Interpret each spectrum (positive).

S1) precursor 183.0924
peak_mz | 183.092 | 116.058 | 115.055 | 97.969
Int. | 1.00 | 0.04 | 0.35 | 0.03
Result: Ion C12H11N2+, likely [M+H]+ of C12H10N2; structure open. Retention 482 s.
Possible structures for C12H10N2 [M+H]+ (probability): Harman, Cc1nccc2c1[nH]c1ccccc12 11% | other 89%

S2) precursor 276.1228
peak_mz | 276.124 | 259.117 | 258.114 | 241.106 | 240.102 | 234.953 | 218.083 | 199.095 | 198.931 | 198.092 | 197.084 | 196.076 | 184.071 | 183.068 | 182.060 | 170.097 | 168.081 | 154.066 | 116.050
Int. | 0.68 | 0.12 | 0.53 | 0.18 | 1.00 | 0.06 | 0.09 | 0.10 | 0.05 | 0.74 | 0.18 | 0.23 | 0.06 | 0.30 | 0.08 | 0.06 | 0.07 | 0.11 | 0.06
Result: Fragments: 258.114 C15H16NO3+, 240.102 C15H14NO2+, 218.083 C12H12NO3+, 198.092 C13H12NO+, 196.076 C13H10NO+, 154.066 C11H8N+. Ion C15H18NO4+, likely [M+H]+ of C15H17NO4; structure open. Retention 482 s.

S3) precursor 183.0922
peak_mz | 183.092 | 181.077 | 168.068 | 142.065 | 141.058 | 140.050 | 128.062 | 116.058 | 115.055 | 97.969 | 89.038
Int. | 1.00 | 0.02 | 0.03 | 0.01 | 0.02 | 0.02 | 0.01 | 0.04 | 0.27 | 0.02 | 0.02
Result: Fragments: 140.050 C10H6N+, 115.055 C9H7+. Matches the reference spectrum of Harman. Formula C12H10N2, ion [M+H]+, structure Cc1nccc2c1[nH]c1ccccc12. Stereochemistry is not determined. Class: Harmala alkaloids. Retention 483 s.

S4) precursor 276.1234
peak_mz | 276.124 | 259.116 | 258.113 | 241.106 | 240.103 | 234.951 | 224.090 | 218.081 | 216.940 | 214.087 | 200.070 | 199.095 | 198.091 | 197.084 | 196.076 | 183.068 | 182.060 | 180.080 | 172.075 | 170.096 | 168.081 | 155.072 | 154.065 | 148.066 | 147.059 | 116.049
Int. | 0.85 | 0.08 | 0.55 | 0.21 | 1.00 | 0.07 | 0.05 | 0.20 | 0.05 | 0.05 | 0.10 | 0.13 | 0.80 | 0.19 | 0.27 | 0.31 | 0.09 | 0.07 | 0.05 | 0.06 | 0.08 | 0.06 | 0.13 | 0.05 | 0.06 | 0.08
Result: Ion C15H18NO4+, likely [M+H]+ of C15H17NO4; structure open. Retention 490 s.

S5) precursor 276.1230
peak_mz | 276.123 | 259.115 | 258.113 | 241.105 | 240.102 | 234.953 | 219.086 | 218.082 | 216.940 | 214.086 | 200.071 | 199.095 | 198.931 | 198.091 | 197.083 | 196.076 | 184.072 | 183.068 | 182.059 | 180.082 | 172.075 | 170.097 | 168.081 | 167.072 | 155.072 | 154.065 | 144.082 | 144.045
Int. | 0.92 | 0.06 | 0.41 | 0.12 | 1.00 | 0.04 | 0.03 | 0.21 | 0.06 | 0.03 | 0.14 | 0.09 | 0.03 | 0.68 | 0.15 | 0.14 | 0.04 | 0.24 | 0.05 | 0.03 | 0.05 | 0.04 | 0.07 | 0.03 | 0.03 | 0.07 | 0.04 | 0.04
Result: Ion C15H18NO4+, likely [M+H]+ of C15H17NO4; structure open. Retention 491 s.

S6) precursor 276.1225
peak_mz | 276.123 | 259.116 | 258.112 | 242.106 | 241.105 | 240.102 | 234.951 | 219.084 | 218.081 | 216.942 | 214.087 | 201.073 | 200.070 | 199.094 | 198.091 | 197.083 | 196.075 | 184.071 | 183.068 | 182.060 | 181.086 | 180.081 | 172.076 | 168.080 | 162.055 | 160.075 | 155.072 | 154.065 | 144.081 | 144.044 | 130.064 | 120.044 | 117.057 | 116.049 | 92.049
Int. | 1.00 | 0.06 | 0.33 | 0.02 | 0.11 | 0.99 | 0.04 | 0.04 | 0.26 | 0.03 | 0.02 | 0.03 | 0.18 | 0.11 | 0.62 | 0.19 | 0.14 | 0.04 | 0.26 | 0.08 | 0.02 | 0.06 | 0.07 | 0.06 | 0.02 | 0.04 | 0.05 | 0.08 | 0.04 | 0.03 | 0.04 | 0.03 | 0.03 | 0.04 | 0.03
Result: Assigned ions: 258.112 C15H16NO3+, 240.102 C15H14NO2+, 198.091 C13H12NO+. Ion C15H18NO4+, likely [M+H]+ of C15H17NO4; structure open. Retention 493 s.

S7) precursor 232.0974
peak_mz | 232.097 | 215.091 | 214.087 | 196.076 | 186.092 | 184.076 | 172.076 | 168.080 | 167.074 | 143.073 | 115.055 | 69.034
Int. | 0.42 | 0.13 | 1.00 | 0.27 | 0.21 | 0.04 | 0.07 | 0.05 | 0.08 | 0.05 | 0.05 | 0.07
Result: Assigned ions: 214.087 C13H12NO2+, 196.076 C13H10NO+. The ion is C13H14NO3+. Retention 528 s.

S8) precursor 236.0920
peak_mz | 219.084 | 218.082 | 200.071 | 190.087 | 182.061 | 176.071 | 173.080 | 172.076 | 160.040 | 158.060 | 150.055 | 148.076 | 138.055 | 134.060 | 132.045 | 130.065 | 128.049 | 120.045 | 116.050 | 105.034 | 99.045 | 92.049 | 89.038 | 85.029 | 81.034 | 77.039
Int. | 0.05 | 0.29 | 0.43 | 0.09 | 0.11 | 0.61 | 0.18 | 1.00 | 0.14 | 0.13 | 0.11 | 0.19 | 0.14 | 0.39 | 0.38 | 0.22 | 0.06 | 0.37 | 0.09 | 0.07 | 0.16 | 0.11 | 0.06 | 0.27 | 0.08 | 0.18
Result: Assigned ions: 200.071 C12H10NO2+, 176.071 C10H10NO2+, 172.076 C11H10NO+, 134.060 C8H8NO+, 132.045 C8H6NO+, 120.045 C7H6NO+. Ion C12H14NO4+, likely [M+H]+ of C12H13NO4; structure open. Retention 533 s.

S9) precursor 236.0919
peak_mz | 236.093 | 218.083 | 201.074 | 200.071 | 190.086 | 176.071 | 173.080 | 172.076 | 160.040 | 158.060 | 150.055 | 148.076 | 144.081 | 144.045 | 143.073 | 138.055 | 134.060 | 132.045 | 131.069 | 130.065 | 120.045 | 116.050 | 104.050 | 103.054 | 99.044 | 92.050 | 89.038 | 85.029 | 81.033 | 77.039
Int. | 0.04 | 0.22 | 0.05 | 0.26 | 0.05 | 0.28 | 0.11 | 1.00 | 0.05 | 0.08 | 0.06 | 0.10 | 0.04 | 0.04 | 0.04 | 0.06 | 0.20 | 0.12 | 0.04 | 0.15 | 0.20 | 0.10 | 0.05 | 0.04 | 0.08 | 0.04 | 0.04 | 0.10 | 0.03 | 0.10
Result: Fragment formulas: 200.071 C12H10NO2+, 176.071 C10H10NO2+, 172.076 C11H10NO+. Ion C12H14NO4+, likely [M+H]+ of C12H13NO4; structure open. Retention 546 s.

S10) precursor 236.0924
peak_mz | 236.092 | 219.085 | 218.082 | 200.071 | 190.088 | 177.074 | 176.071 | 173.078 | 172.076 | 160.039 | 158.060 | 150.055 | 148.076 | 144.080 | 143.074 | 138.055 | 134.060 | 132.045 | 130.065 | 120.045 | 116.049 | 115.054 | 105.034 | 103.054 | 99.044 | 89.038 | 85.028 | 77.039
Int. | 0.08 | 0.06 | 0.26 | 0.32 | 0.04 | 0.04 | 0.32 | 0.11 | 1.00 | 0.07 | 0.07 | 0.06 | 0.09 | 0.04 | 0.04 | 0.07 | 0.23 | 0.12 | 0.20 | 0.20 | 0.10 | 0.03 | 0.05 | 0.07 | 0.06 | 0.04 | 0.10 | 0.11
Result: Main product ions: 218.082 C12H12NO3+, 200.071 C12H10NO2+, 176.071 C10H10NO2+, 172.076 C11H10NO+. Ion C12H14NO4+, likely [M+H]+ of C12H13NO4; structure open. Retention 547 s.

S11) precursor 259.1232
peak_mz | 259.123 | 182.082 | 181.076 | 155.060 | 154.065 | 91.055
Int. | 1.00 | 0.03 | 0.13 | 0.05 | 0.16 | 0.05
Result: Assigned ions: 181.076 C12H9N2+, 155.060 C10H7N2+, 154.065 C11H8N+, 91.055 C7H7+. Ion C18H15N2+, likely [M+H]+ of C18H14N2; structure open. Retention 613 s.
Possible structures for C18H14N2 [M+H]+ (probability): 1-benzyl-9H-pyrido[3,4-b]indole, c1ccc(Cc2nccc3c2[nH]c2ccccc23)cc1 25% | Marinoquinoline C, c1ccc(Cc2nc3ccccc3c3cc[nH]c23)cc1 8% | other 67%

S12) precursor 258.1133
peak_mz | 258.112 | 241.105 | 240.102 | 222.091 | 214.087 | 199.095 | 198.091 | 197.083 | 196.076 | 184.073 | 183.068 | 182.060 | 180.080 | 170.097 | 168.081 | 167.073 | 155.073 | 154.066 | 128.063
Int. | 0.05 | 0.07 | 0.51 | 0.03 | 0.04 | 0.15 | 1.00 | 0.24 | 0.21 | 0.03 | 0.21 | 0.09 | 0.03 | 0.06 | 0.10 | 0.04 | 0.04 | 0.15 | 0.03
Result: Fragments: 240.102 C15H14NO2+, 198.091 C13H12NO+, 196.076 C13H10NO+, 154.066 C11H8N+. Ion C15H16NO3+, likely [M+H]+ of C15H15NO3; structure open. Retention 634 s.

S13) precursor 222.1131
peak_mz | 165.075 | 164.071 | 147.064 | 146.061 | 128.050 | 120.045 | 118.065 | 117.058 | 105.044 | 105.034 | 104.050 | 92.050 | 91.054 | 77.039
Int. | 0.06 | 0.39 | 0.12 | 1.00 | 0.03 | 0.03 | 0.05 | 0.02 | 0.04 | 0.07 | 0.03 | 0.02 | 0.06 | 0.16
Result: Fragment formulas: 164.071 C9H10NO2+, 146.061 C9H8NO+, 118.065 C8H8N+, 105.034 C7H5O+, 91.054 C7H7+, 77.039 C6H5+. Ion C12H16NO3+, likely [M+H]+ of C12H15NO3; structure open. Class: Benzene and substituted derivatives. Retention 636 s.
Possible structures for C12H15NO3 [M+H]+ (probability): CC(=O)CC(C)Nc1ccccc1C(=O)O (in silico) 22% | other 78%

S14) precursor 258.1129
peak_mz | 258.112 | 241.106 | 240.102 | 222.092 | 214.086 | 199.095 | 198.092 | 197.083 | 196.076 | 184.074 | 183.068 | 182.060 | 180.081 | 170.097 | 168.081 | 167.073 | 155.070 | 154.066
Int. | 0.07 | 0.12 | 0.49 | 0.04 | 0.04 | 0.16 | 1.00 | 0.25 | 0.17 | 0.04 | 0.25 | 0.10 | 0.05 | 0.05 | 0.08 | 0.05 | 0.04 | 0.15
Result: Main product ions: 240.102 C15H14NO2+, 198.092 C13H12NO+, 196.076 C13H10NO+. Ion C15H16NO3+, likely [M+H]+ of C15H15NO3; structure open. Retention 638 s.

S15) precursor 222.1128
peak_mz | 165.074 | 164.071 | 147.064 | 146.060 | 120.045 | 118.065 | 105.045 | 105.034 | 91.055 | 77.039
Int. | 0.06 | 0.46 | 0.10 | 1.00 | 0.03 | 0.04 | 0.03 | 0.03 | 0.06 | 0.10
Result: Assigned ions: 164.071 C9H10NO2+, 146.060 C9H8NO+, 91.055 C7H7+, 77.039 C6H5+. Ion C12H16NO3+, likely [M+H]+ of C12H15NO3; structure open. Class: Benzene and substituted derivatives. Retention 639 s.
Possible structures for C12H15NO3 [M+H]+ (probability): CC(=O)CC(C)Nc1ccccc1C(=O)O (in silico) 22% | other 78%

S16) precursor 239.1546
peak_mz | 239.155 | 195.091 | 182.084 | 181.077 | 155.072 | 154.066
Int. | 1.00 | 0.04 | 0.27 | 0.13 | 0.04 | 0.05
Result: The ion is C16H19N2+. Retention 642 s.

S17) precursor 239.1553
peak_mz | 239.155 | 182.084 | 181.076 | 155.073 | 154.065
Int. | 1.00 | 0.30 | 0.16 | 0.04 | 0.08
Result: Assigned ions: 181.076 C12H9N2+, 154.065 C11H8N+. The ion is C16H19N2+. Retention 645 s.

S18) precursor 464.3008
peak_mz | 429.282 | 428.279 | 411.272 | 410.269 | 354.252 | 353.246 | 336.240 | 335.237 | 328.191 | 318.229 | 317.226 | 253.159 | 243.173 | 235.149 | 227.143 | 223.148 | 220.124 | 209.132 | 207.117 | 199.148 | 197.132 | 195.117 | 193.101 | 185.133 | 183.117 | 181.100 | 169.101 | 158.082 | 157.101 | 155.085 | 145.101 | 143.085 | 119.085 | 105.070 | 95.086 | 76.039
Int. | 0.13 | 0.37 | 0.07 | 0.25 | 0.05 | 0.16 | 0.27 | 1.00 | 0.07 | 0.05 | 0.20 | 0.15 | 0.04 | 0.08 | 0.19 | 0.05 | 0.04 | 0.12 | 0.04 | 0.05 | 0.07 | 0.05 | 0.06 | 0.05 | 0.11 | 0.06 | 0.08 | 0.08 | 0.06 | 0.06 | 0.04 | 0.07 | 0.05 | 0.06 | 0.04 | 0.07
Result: Assigned ions: 428.279 C26H38NO4+, 410.269 C26H36NO3+, 335.237 C24H31O+, 317.226 C24H29+. Ion C26H42NO6+, likely [M+H]+ of C26H41NO6; structure open. Class: Steroids and steroid derivatives. Retention 709 s.
Possible structures for C26H41NO6 [M+H]+ (probability): 7-oxo-glycodeoxycholate, CC(CCC(=O)NCC(=O)O)C1CCC2C3C(=O)CC4CC(O)CCC4(C)C3CC(O)C12C 51% | other 49%

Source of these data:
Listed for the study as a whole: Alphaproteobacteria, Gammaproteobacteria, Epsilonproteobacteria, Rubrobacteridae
Instrument: maXis
Preparation in this study: Cultures (100 mL, mostly ASW/HD 1:10) grown 3-5 days; biomass extracted with acetone, reconstituted in acetonitrile; UPLC C18 column, positive ESI, Bruker maXis HD QToF, data-dependent MS/MS.
Material: bacterial cells
Extract: acetone extract of biomass
Method: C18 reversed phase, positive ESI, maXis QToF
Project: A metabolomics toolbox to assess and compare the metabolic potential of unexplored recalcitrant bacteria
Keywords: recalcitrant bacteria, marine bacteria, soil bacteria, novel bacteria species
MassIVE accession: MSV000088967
